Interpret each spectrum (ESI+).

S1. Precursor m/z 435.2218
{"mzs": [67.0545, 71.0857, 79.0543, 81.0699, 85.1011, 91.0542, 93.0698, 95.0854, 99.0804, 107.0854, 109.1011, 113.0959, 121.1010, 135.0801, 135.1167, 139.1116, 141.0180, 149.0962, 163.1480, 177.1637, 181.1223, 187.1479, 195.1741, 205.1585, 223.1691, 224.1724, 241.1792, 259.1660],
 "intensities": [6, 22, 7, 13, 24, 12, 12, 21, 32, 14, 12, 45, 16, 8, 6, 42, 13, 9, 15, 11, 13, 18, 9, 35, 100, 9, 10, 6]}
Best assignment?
C20H35O10+; most likely C20H34O10 as [M+H]+. No structure assigned. Likely class: Fatty Acyls. Retention time: 232 s.
Peak formulas, by exact mass: m/z 67.0545 C5H7+; m/z 71.0857 C5H11+; m/z 79.0543 C6H7+; m/z 81.0699 C6H9+; m/z 85.1011 C6H13+; m/z 91.0542 C7H7+; m/z 93.0698 C7H9+; m/z 95.0854 C7H11+; m/z 99.0804 C6H11O+; m/z 107.0854 C8H11+; m/z 109.1011 C8H13+; m/z 113.0959 C7H13O+; m/z 121.1010 C9H13+; m/z 135.0801 C9H11O+; m/z 135.1167 C10H15+; m/z 139.1116 C9H15O+; m/z 141.0180 C6H5O4+; m/z 149.0962 C10H13O+; m/z 163.1480 C12H19+; m/z 177.1637 C13H21+; m/z 181.1223 C11H17O2+; m/z 187.1479 C14H19+; m/z 195.1741 C13H23O+; m/z 205.1585 C14H21O+; m/z 223.1691 C14H23O2+; m/z 241.1792 C14H25O3+ (C6H10O7 lost)

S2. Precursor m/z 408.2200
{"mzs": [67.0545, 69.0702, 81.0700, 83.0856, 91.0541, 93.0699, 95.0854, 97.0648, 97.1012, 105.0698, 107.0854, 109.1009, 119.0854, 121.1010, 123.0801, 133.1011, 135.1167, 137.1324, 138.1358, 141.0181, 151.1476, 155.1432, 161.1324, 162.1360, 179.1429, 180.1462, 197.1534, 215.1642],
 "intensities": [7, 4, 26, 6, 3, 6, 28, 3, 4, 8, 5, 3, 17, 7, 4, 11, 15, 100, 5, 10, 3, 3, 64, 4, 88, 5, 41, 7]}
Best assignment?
C18H34NO9+; most likely C18H30O9 as [M+NH4]+. No structure assigned. Retention time: 238 s.
Peak formulas, by exact mass: m/z 67.0545 C5H7+; m/z 81.0700 C6H9+; m/z 83.0856 C6H11+; m/z 93.0699 C7H9+; m/z 95.0854 C7H11+; m/z 105.0698 C8H9+; m/z 107.0854 C8H11+; m/z 119.0854 C9H11+; m/z 121.1010 C9H13+; m/z 133.1011 C10H13+; m/z 135.1167 C10H15+; m/z 137.1324 C10H17+; m/z 141.0181 C6H5O4+; m/z 161.1324 C12H17+; m/z 179.1429 C12H19O+; m/z 197.1534 C12H21O2+; m/z 215.1642 C12H23O3+ (C6H11NO6 lost)

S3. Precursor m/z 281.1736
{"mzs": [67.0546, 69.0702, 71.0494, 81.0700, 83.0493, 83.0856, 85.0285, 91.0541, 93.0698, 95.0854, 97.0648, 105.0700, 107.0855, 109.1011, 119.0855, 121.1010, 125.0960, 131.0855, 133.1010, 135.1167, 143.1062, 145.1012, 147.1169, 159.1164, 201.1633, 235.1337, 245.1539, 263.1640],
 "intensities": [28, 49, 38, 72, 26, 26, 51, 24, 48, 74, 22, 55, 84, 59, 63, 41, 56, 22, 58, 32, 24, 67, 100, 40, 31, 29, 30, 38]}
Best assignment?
Composition C16H25O4+; not identified further. Retention time: 236 s.
Peak formulas, by exact mass: m/z 67.0546 C5H7+; m/z 69.0702 C5H9+; m/z 71.0494 C4H7O+; m/z 81.0700 C6H9+; m/z 83.0493 C5H7O+ (C11H18O3 lost); m/z 83.0856 C6H11+ (C10H14O4 lost); m/z 85.0285 C4H5O2+ (C12H20O2 lost); m/z 91.0541 C7H7+ (C9H18O4 lost); m/z 93.0698 C7H9+ (C9H16O4 lost); m/z 95.0854 C7H11+ (C9H14O4 lost); m/z 97.0648 C6H9O+ (C10H16O3 lost); m/z 105.0700 C8H9+ (C8H16O4 lost); m/z 107.0855 C8H11+ (C8H14O4 lost); m/z 109.1011 C8H13+ (C8H12O4 lost); m/z 119.0855 C9H11+ (C7H14O4 lost); m/z 121.1010 C9H13+ (C7H12O4 lost); m/z 125.0960 C8H13O+ (C8H12O3 lost); m/z 131.0855 C10H11+ (C6H14O4 lost); m/z 133.1010 C10H13+ (C6H12O4 lost); m/z 135.1167 C10H15+ (C6H10O4 lost); m/z 143.1062 C8H15O2+ (C8H10O2 lost); m/z 145.1012 C11H13+ (C5H12O4 lost); m/z 147.1169 C11H15+ (C5H10O4 lost); m/z 159.1164 C12H15+ (C4H10O4 lost); m/z 201.1633 C15H21+ (CH4O4 lost); m/z 235.1337 C14H19O3+ (C2H6O lost); m/z 245.1539 C16H21O2+ (2 H2O lost); m/z 263.1640 C16H23O3+ (H2O lost)

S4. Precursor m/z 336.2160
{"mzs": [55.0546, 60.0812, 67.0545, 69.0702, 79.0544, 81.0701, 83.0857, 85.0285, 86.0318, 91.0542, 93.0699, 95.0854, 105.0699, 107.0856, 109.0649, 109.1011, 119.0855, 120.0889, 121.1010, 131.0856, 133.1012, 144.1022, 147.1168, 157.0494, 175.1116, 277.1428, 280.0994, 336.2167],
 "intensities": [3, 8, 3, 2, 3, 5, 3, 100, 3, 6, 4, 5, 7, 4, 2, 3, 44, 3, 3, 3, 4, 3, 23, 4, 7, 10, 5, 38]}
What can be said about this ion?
Composition C19H30NO4+; not identified further. Likely class: Fatty Acyls. Retention time: 238 s.
Peak formulas, by exact mass: m/z 60.0812 C3H10N+; m/z 81.0701 C6H9+; m/z 85.0285 C4H5O2+; m/z 91.0542 C7H7+; m/z 95.0854 C7H11+; m/z 105.0699 C8H9+; m/z 119.0855 C9H11+; m/z 133.1012 C10H13+; m/z 147.1168 C11H15+ (C8H15NO4 lost); m/z 157.0494 C7H9O4+ (C12H21N lost); m/z 175.1116 C12H15O+ (C7H15NO3 lost); m/z 277.1428 C16H21O4+ (C3H9N lost); m/z 336.2167 C19H30NO4+ precursor

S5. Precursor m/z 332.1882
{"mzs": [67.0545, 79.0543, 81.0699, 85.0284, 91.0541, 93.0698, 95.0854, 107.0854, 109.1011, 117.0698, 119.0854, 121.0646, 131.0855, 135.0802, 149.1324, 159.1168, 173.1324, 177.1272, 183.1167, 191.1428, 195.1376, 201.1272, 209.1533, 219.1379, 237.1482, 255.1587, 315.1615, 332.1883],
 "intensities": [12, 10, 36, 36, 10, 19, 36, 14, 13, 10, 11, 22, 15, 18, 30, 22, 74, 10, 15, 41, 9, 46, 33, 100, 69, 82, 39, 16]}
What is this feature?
Composition C16H30NO4S+; not identified further. Retention time: 229 s.
Peak formulas, by exact mass: m/z 67.0545 C5H7+; m/z 79.0543 C6H7+; m/z 81.0699 C6H9+; m/z 85.0284 C4H5O2+; m/z 91.0541 C7H7+; m/z 93.0698 C7H9+; m/z 95.0854 C7H11+; m/z 107.0854 C8H11+; m/z 109.1011 C8H13+; m/z 117.0698 C9H9+; m/z 119.0854 C9H11+; m/z 121.0646 C8H9O+; m/z 131.0855 C10H11+; m/z 135.0802 C9H11O+ (C7H19NO3S lost); m/z 149.1324 C11H17+ (C5H13NO4S lost); m/z 159.1168 C12H15+ (C4H15NO4S lost); m/z 173.1324 C13H17+ (C3H13NO4S lost); m/z 177.1272 C12H17O+ (C4H13NO3S lost); m/z 183.1167 C14H15+ (C2H15NO4S lost); m/z 191.1428 C13H19O+ (C3H11NO3S lost); m/z 195.1376 C12H19O2+ (C4H11NO2S lost); m/z 201.1272 C14H17O+ (C2H13NO3S lost); m/z 209.1533 C13H21O2+ (C3H9NO2S lost); m/z 219.1379 C14H19O2+ (C2H11NO2S lost); m/z 237.1482 C14H21O3+ (C2H9NOS lost); m/z 255.1587 C14H23O4+ (C2H7NS lost); m/z 315.1615 C16H27O4S+ (NH3 lost); m/z 332.1883 C16H30NO4S+ precursor

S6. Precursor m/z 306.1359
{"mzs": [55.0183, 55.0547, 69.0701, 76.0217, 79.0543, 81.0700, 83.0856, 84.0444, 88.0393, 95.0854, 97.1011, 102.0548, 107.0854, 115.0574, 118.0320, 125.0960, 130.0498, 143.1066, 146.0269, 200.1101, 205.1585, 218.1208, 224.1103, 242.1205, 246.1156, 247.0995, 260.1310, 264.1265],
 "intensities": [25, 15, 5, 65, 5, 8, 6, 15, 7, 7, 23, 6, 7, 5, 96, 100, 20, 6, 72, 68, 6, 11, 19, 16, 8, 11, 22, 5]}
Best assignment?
C13H24NO5S+; most likely C13H23NO5S as [M+H]+. No structure assigned. Likely class: Carboxylic acids and derivatives. Retention time: 233 s.
Peak formulas, by exact mass: m/z 55.0183 C3H3O+; m/z 55.0547 C4H7+; m/z 69.0701 C5H9+; m/z 76.0217 C2H6NS+; m/z 79.0543 C6H7+; m/z 81.0700 C6H9+; m/z 83.0856 C6H11+; m/z 84.0444 C4H6NO+; m/z 88.0393 C3H6NO2+; m/z 95.0854 C7H11+; m/z 97.1011 C7H13+; m/z 102.0548 C4H8NO2+; m/z 107.0854 C8H11+ (C5H13NO5S lost); m/z 115.0574 C6H11S+ (C7H13NO5 lost); m/z 118.0320 C4H8NOS+ (C9H16O4 lost); m/z 125.0960 C8H13O+ (C5H11NO4S lost); m/z 130.0498 C5H8NO3+ (C8H16O2S lost); m/z 143.1066 C8H15O2+ (C5H9NO3S lost); m/z 146.0269 C5H8NO2S+ (C8H16O3 lost); m/z 200.1101 C10H18NOS+ (C3H6O4 lost); m/z 218.1208 C10H20NO2S+ (C3H4O3 lost); m/z 224.1103 C12H18NOS+ (CH6O4 lost); m/z 242.1205 C12H20NO2S+ (CH2O2 + H2O lost); m/z 246.1156 C11H20NO3S+ (C2H4O2 lost); m/z 247.0995 C11H19O4S+ (C2H5NO lost); m/z 260.1310 C12H22NO3S+ (CH2O2 lost); m/z 264.1265 C11H22NO4S+ (C2H2O lost)

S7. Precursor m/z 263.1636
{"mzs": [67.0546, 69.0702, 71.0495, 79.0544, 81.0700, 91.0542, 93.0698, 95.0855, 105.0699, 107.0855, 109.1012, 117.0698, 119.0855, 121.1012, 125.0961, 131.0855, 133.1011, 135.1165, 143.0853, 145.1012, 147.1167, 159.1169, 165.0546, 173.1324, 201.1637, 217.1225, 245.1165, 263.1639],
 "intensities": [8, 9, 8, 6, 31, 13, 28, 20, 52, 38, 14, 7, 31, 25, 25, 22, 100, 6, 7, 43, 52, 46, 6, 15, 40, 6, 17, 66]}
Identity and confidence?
Composition C16H23O3+; not identified further. May be an in-source fragment of S3. Retention time: 235 s.
Peak formulas, by exact mass: m/z 67.0546 C5H7+ (C11H16O3 lost); m/z 69.0702 C5H9+ (C11H14O3 lost); m/z 71.0495 C4H7O+ (C12H16O2 lost); m/z 79.0544 C6H7+ (C10H16O3 lost); m/z 81.0700 C6H9+ (C10H14O3 lost); m/z 91.0542 C7H7+ (C9H16O3 lost); m/z 93.0698 C7H9+ (C9H14O3 lost); m/z 95.0855 C7H11+ (C9H12O3 lost); m/z 105.0699 C8H9+ (C8H14O3 lost); m/z 107.0855 C8H11+ (C8H12O3 lost); m/z 109.1012 C8H13+ (C8H10O3 lost); m/z 117.0698 C9H9+ (C7H14O3 lost); m/z 119.0855 C9H11+ (C7H12O3 lost); m/z 121.1012 C9H13+ (C7H10O3 lost); m/z 125.0961 C8H13O+ (C8H10O2 lost); m/z 131.0855 C10H11+ (C6H12O3 lost); m/z 133.1011 C10H13+ (C6H10O3 lost); m/z 135.1165 C10H15+ (C6H8O3 lost); m/z 143.0853 C11H11+ (C5H12O3 lost); m/z 145.1012 C11H13+ (C5H10O3 lost); m/z 147.1167 C11H15+ (C5H8O3 lost); m/z 159.1169 C12H15+ (C4H8O3 lost); m/z 165.0546 C9H9O3+ (C7H14 lost); m/z 173.1324 C13H17+ (C3H6O3 lost); m/z 201.1637 C15H21+ (CH2O3 lost); m/z 217.1225 C14H17O2+ (C2H6O lost); m/z 263.1639 C16H23O3+ precursor

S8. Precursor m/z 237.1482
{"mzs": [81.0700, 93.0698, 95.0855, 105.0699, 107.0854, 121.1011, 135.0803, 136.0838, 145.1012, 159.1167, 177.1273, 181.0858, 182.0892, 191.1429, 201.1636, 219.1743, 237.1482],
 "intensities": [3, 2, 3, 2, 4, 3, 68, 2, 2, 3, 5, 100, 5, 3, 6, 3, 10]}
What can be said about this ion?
Composition C14H21O3+; not identified further. Retention time: 238 s.
Peak formulas, by exact mass: m/z 135.0803 C9H11O+ (C5H10O2 lost); m/z 177.1273 C12H17O+ (C2H4O2 lost); m/z 181.0858 C10H13O3+ (C4H8 lost); m/z 237.1482 C14H21O3+ precursor

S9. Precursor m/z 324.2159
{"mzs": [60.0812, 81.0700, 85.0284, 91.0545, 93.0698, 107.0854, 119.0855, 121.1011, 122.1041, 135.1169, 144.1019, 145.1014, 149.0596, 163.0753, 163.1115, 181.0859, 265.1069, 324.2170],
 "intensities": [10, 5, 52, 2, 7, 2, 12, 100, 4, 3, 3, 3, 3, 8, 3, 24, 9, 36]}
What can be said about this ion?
CAR 11:3, C18H29NO4, [M+H]+; acylcarnitine by its class-specific fragments. Retention time: 232 s.
Peak formulas, by exact mass: m/z 60.0812 C3H10N+; m/z 81.0700 C6H9+; m/z 85.0284 C4H5O2+; m/z 93.0698 C7H9+; m/z 119.0855 C9H11+; m/z 121.1011 C9H13+; m/z 163.0753 C10H11O2+ (C8H19NO2 lost); m/z 181.0859 C10H13O3+ (C8H17NO lost); m/z 324.2170 C18H30NO4+ precursor

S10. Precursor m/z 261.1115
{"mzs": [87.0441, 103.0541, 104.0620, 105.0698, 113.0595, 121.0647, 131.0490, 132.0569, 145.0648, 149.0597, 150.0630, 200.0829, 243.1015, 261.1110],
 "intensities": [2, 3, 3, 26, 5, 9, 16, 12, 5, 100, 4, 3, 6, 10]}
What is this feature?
Composition C15H17O4+; not identified further. Retention time: 232 s.
Peak formulas, by exact mass: m/z 105.0698 C8H9+ (C7H8O4 lost); m/z 113.0595 C6H9O2+ (C9H8O2 lost); m/z 121.0647 C8H9O+ (C7H8O3 lost); m/z 131.0490 C9H7O+ (C6H10O3 lost); m/z 132.0569 C9H8O+•; m/z 145.0648 C10H9O+ (C5H8O3 lost); m/z 149.0597 C9H9O2+ (C6H8O2 lost); m/z 243.1015 C15H15O3+ (H2O lost); m/z 261.1110 C15H17O4+ precursor

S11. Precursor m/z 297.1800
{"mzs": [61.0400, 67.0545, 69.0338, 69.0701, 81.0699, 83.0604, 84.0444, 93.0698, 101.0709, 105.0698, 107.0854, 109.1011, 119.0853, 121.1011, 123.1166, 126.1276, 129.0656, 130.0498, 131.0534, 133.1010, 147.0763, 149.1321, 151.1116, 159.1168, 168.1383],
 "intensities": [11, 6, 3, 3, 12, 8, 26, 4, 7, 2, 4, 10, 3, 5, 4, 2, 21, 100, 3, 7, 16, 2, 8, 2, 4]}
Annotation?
C15H25N2O4+; most likely C15H24N2O4 as [M+H]+. No structure assigned. Likely class: Carboxylic acids and derivatives. Retention time: 237 s.
Peak formulas, by exact mass: m/z 67.0545 C5H7+; m/z 81.0699 C6H9+; m/z 83.0604 C4H7N2+; m/z 84.0444 C4H6NO+; m/z 101.0709 C4H9N2O+ (C11H16O3 lost); m/z 109.1011 C8H13+ (C7H12N2O4 lost); m/z 121.1011 C9H13+ (C6H12N2O4 lost); m/z 129.0656 C5H9N2O2+ (C10H16O2 lost); m/z 130.0498 C5H8NO3+ (C10H17NO lost); m/z 133.1010 C10H13+ (C5H12N2O4 lost); m/z 147.0763 C5H11N2O3+ (C10H14O lost); m/z 151.1116 C10H15O+ (C5H10N2O3 lost)

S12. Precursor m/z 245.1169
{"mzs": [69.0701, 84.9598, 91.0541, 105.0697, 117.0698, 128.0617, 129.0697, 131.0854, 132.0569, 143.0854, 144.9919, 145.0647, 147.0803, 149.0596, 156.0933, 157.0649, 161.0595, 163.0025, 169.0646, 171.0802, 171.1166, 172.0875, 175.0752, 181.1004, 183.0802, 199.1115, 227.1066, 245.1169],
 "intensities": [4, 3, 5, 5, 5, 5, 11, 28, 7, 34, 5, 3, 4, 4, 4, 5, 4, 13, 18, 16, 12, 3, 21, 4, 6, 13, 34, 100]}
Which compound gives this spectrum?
Composition C15H17O3+; not identified further. Co-elutes with S7, which gives this ion as a fragment: possibly formed in the source. Retention time: 234 s.
Peak formulas, by exact mass: m/z 69.0701 C5H9+ (C10H8O3 lost); m/z 91.0541 C7H7+ (C8H10O3 lost); m/z 105.0697 C8H9+ (C7H8O3 lost); m/z 117.0698 C9H9+ (C6H8O3 lost); m/z 128.0617 C10H8+•; m/z 129.0697 C10H9+ (C5H8O3 lost); m/z 131.0854 C10H11+ (C5H6O3 lost); m/z 132.0569 C9H8O+•; m/z 143.0854 C11H11+ (C4H6O3 lost); m/z 145.0647 C10H9O+ (C5H8O2 lost); m/z 147.0803 C10H11O+ (C5H6O2 lost); m/z 149.0596 C9H9O2+ (C6H8O lost); m/z 156.0933 C12H12+•; m/z 157.0649 C11H9O+ (C4H8O2 lost); m/z 161.0595 C10H9O2+ (C5H8O lost); m/z 169.0646 C12H9O+ (C3H8O2 lost); m/z 171.0802 C12H11O+ (C3H6O2 lost); m/z 171.1166 C13H15+ (C2H2O3 lost); m/z 175.0752 C11H11O2+ (C4H6O lost); m/z 181.1004 C14H13+ (CH2O2 + H2O lost); m/z 183.0802 C13H11O+ (C2H6O2 lost); m/z 199.1115 C14H15O+ (CH2O2 lost); m/z 227.1066 C15H15O2+ (H2O lost); m/z 245.1169 C15H17O3+ precursor

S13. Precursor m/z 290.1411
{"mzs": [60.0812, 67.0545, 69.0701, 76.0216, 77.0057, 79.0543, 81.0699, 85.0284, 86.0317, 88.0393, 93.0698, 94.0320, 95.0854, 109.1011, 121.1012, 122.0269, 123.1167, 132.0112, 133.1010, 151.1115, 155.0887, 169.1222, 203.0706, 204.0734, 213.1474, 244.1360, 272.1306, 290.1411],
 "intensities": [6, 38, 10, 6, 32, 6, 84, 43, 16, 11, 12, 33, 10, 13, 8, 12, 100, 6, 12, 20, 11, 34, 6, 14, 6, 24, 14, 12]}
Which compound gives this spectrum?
Tentative composition C13H24NO4S+. Retention time: 231 s.
Peak formulas, by exact mass: m/z 60.0812 C3H10N+; m/z 67.0545 C5H7+; m/z 69.0701 C5H9+; m/z 76.0216 C2H6NS+; m/z 77.0057 C2H5OS+; m/z 79.0543 C6H7+; m/z 81.0699 C6H9+; m/z 85.0284 C4H5O2+; m/z 88.0393 C3H6NO2+; m/z 93.0698 C7H9+ (C6H15NO4S lost); m/z 94.0320 C2H8NOS+ (C11H16O3 lost); m/z 95.0854 C7H11+ (C6H13NO4S lost); m/z 109.1011 C8H13+ (C5H11NO4S lost); m/z 121.1012 C9H13+ (C4H11NO4S lost); m/z 122.0269 C3H8NO2S+ (C10H16O2 lost); m/z 123.1167 C9H15+ (C4H9NO4S lost); m/z 132.0112 C4H6NO2S+ (C9H18O2 lost); m/z 133.1010 C10H13+ (C3H11NO4S lost); m/z 151.1115 C10H15O+ (C3H9NO3S lost); m/z 155.0887 C9H15S+ (C4H9NO4 lost); m/z 169.1222 C10H17O2+ (C3H7NO2S lost); m/z 213.1474 C12H21O3+ (CH3NOS lost); m/z 244.1360 C12H22NO2S+ (CH2O2 lost); m/z 272.1306 C13H22NO3S+ (H2O lost); m/z 290.1411 C13H24NO4S+ precursor

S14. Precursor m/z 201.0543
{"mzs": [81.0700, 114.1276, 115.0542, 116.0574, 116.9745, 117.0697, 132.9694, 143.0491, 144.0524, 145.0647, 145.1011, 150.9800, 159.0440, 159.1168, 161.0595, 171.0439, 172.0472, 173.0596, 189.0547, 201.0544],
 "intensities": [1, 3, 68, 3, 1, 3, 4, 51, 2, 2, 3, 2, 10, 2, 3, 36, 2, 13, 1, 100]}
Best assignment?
Composition C12H9O3+; not identified further. Retention time: 235 s.
Peak formulas, by exact mass: m/z 115.0542 C9H7+ (C3H2O3 lost); m/z 117.0697 C9H9+ (C3O3 lost); m/z 143.0491 C10H7O+ (C2H2O2 lost); m/z 159.0440 C10H7O2+ (C2H2O lost); m/z 171.0439 C11H7O2+ (CH2O lost); m/z 173.0596 C11H9O2+ (CO lost); m/z 201.0544 C12H9O3+ precursor
Candidates, with the chance of each: Piperic Acid, O=C(O)C=CC=Cc1ccc2c(c1)OCO2 as [M+H-H2O]+ 0.30; 4-(1,3-benzodioxol-5-ylmethylidene)cyclobut-2-en-1-one, O=C1C=CC1=Cc1ccc2c(c1)OCO2 as [M+H]+ 0.06; not listed 0.64

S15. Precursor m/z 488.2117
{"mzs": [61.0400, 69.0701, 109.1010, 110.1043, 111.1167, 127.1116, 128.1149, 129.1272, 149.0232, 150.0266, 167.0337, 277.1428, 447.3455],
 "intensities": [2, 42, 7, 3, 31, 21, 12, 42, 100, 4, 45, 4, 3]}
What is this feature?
C22H34NO11+; most likely C22H30O11 as [M+NH4]+. No structure assigned. Retention time: 230 s.
Peak formulas, by exact mass: m/z 69.0701 C5H9+; m/z 109.1010 C8H13+; m/z 111.1167 C8H15+; m/z 127.1116 C8H15O+; m/z 129.1272 C8H17O+; m/z 149.0232 C8H5O3+; m/z 167.0337 C8H7O4+

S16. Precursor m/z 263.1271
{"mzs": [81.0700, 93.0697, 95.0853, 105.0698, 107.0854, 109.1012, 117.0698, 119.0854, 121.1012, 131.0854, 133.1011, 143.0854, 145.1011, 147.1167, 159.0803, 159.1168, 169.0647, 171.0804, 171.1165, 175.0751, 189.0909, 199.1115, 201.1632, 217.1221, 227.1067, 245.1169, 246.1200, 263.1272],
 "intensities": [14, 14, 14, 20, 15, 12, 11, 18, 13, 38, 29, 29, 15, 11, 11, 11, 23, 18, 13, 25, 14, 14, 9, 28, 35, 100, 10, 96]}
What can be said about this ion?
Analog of parthenolide (C=C1C(=O)OC2C1CCC(C)=CCCC1(C)OC21); mass difference +13.9793, +O -H2. Likely C15H18O4, observed as [M+H]+. The formula is firmer than the structure. Retention time: 234 s.
Peak formulas, by exact mass: m/z 81.0700 C6H9+ (C9H10O4 lost); m/z 93.0697 C7H9+ (C8H10O4 lost); m/z 95.0853 C7H11+ (C8H8O4 lost); m/z 105.0698 C8H9+ (C7H10O4 lost); m/z 107.0854 C8H11+ (C7H8O4 lost); m/z 109.1012 C8H13+ (C7H6O4 lost); m/z 117.0698 C9H9+ (C6H10O4 lost); m/z 119.0854 C9H11+ (C6H8O4 lost); m/z 121.1012 C9H13+ (C6H6O4 lost); m/z 131.0854 C10H11+ (C5H8O4 lost); m/z 133.1011 C10H13+ (C5H6O4 lost); m/z 143.0854 C11H11+ (C4H8O4 lost); m/z 145.1011 C11H13+ (C4H6O4 lost); m/z 147.1167 C11H15+ (C4H4O4 lost); m/z 159.0803 C11H11O+ (C4H8O3 lost); m/z 159.1168 C12H15+ (C3H4O4 lost); m/z 171.0804 C12H11O+ (C3H8O3 lost); m/z 171.1165 C13H15+ (C2H4O4 lost); m/z 175.0751 C11H11O2+ (C4H8O2 lost); m/z 189.0909 C12H13O2+ (C3H6O2 lost); m/z 199.1115 C14H15O+ (CH2O2 + H2O lost); m/z 217.1221 C14H17O2+ (CH2O2 lost); m/z 227.1067 C15H15O2+ (2 H2O lost); m/z 245.1169 C15H17O3+ (H2O lost); m/z 263.1272 C15H19O4+ precursor

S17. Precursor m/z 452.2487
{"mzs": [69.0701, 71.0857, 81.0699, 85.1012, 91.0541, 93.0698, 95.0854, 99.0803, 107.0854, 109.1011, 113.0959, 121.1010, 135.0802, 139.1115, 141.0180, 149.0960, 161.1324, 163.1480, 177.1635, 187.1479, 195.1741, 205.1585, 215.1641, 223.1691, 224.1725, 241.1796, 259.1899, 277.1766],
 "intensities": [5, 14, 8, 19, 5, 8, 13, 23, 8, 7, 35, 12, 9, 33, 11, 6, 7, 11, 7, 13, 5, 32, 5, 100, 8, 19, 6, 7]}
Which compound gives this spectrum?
C20H38NO10+; most likely C20H34O10 as [M+NH4]+. No structure assigned. Retention time: 232 s.
Peak formulas, by exact mass: m/z 69.0701 C5H9+; m/z 71.0857 C5H11+; m/z 81.0699 C6H9+; m/z 85.1012 C6H13+; m/z 91.0541 C7H7+; m/z 93.0698 C7H9+; m/z 95.0854 C7H11+; m/z 99.0803 C6H11O+; m/z 107.0854 C8H11+; m/z 109.1011 C8H13+; m/z 113.0959 C7H13O+; m/z 121.1010 C9H13+; m/z 135.0802 C9H11O+; m/z 139.1115 C9H15O+; m/z 141.0180 C6H5O4+; m/z 149.0960 C10H13O+; m/z 161.1324 C12H17+; m/z 163.1480 C12H19+; m/z 177.1635 C13H21+; m/z 187.1479 C14H19+; m/z 195.1741 C13H23O+; m/z 205.1585 C14H21O+; m/z 215.1641 C12H23O3+; m/z 223.1691 C14H23O2+; m/z 241.1796 C14H25O3+; m/z 259.1899 C14H27O4+ (C6H11NO6 lost)

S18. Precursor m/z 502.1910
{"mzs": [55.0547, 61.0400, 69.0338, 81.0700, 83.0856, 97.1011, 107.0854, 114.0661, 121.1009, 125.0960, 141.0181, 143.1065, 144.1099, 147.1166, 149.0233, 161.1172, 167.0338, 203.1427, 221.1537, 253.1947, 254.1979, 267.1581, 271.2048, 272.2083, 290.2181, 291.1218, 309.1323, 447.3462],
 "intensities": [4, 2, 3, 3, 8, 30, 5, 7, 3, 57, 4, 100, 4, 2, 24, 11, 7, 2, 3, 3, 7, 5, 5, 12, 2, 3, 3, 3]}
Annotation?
C22H32NO12+; most likely C22H28O12 as [M+NH4]+. No structure assigned. Likely class: Organooxygen compounds. Retention time: 230 s.
Peak formulas, by exact mass: m/z 55.0547 C4H7+; m/z 83.0856 C6H11+; m/z 97.1011 C7H13+; m/z 107.0854 C8H11+; m/z 125.0960 C8H13O+; m/z 141.0181 C6H5O4+; m/z 143.1065 C8H15O2+; m/z 149.0233 C8H5O3+; m/z 161.1172 C8H17O3+; m/z 167.0338 C8H7O4+; m/z 267.1581 C15H23O4+; m/z 271.2048 C19H27O+

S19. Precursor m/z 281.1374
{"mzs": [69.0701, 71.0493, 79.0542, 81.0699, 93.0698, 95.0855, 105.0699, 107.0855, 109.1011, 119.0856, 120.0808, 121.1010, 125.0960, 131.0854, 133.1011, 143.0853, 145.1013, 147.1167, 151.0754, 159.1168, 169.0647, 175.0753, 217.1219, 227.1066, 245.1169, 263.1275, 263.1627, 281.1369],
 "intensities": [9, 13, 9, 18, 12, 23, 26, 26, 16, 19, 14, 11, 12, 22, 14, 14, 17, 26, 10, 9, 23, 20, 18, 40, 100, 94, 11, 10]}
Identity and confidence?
Level 4: C15H20O5 | [M+H]+. Retention time: 234 s.
Peak formulas, by exact mass: m/z 69.0701 C5H9+; m/z 71.0493 C4H7O+; m/z 79.0542 C6H7+; m/z 81.0699 C6H9+; m/z 93.0698 C7H9+ (C8H12O5 lost); m/z 95.0855 C7H11+ (C8H10O5 lost); m/z 105.0699 C8H9+ (C7H12O5 lost); m/z 107.0855 C8H11+ (C7H10O5 lost); m/z 109.1011 C8H13+ (C7H8O5 lost); m/z 119.0856 C9H11+ (C6H10O5 lost); m/z 121.1010 C9H13+ (C6H8O5 lost); m/z 125.0960 C8H13O+ (C7H8O4 lost); m/z 131.0854 C10H11+ (C5H10O5 lost); m/z 133.1011 C10H13+ (C5H8O5 lost); m/z 143.0853 C11H11+ (C4H10O5 lost); m/z 145.1013 C11H13+ (C4H8O5 lost); m/z 147.1167 C11H15+ (C4H6O5 lost); m/z 151.0754 C9H11O2+ (C6H10O3 lost); m/z 159.1168 C12H15+ (C3H6O5 lost); m/z 169.0647 C12H9O+ (C3H12O4 lost); m/z 175.0753 C11H11O2+ (C4H10O3 lost); m/z 217.1219 C14H17O2+ (CH2O2 + H2O lost); m/z 227.1066 C15H15O2+ (3 H2O lost); m/z 245.1169 C15H17O3+ (2 H2O lost); m/z 263.1275 C15H19O4+ (H2O lost); m/z 281.1369 C15H21O5+ precursor

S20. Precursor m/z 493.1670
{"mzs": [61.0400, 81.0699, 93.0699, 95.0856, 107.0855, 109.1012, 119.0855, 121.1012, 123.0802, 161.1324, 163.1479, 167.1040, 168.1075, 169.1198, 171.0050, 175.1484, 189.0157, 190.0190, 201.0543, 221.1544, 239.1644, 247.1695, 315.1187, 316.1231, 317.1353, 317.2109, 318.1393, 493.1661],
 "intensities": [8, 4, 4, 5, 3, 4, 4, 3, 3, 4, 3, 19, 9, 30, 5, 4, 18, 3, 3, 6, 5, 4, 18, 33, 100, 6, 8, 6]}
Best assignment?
C22H30NaO11+; most likely C22H30O11 as [M+Na]+. No structure assigned. Retention time: 230 s.
Peak formulas, by exact mass: m/z 81.0699 C6H9+; m/z 93.0699 C7H9+; m/z 95.0856 C7H11+; m/z 109.1012 C8H13+; m/z 119.0855 C9H11+; m/z 167.1040 C8H16NaO2+; m/z 169.1198 C8H18NaO2+; m/z 189.0157 C8H6NaO4+; m/z 239.1644 C14H23O3+; m/z 247.1695 C16H23O2+; m/z 315.1187 C16H20NaO5+ (C6H10O6 lost); m/z 317.1353 C16H22NaO5+ (C6H8O6 lost); m/z 493.1661 C22H30NaO11+ precursor
Candidates for C22H30O11 [M+Na]+, with the chance of each: CCC(CCC(C)O)COC(=O)c1ccccc1C(=O)OC1OC(C(=O)O)C(O)C(O)C1O (in silico) 0.11; not listed 0.89

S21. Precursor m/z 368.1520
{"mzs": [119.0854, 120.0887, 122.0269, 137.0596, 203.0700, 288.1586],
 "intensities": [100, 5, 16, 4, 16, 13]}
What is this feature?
C18H26NO5S+; most likely C18H25NO5S as [M+H]+. No structure assigned. Retention time: 232 s.
Peak formulas, by exact mass: m/z 119.0854 C9H11+; m/z 122.0269 C3H8NO2S+; m/z 203.0700 C12H11O3+ (C6H15NO2S lost); m/z 288.1586 C17H22NO3+ (CH4O2S lost)

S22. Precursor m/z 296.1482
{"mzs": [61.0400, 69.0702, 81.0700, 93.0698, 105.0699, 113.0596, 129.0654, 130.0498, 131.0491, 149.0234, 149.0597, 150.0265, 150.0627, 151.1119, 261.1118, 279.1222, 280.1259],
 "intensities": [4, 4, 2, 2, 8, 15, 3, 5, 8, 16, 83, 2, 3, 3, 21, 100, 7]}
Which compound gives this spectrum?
C15H22NO5+; most likely C15H18O5 as [M+NH4]+. No structure assigned. Retention time: 233 s.
Peak formulas, by exact mass: m/z 105.0699 C8H9+ (C7H13NO5 lost); m/z 113.0596 C6H9O2+ (C9H13NO3 lost); m/z 131.0491 C9H7O+ (C6H15NO4 lost); m/z 149.0234 C8H5O3+ (C7H17NO2 lost); m/z 149.0597 C9H9O2+ (C6H13NO3 lost); m/z 261.1118 C15H17O4+ (H2O + NH3 lost); m/z 279.1222 C15H19O5+ (NH3 lost)
Candidates for C15H18O5 [M+NH4]+, with the chance of each: CC(CC(=O)CC(C)c1ccc(C(=O)O)cc1)C(=O)O (in silico) 0.12; not listed 0.88

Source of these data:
Organism or sample type: Homo sapiens
Mass spectrometer: Q Exactive
Preparation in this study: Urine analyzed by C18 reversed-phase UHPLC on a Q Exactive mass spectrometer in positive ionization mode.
Material: urine
Clinical group: type 1 diabetes
Method: C18 RP-UHPLC positive mode, Q Exactive
Title: SEED Grants - - Urine
Repository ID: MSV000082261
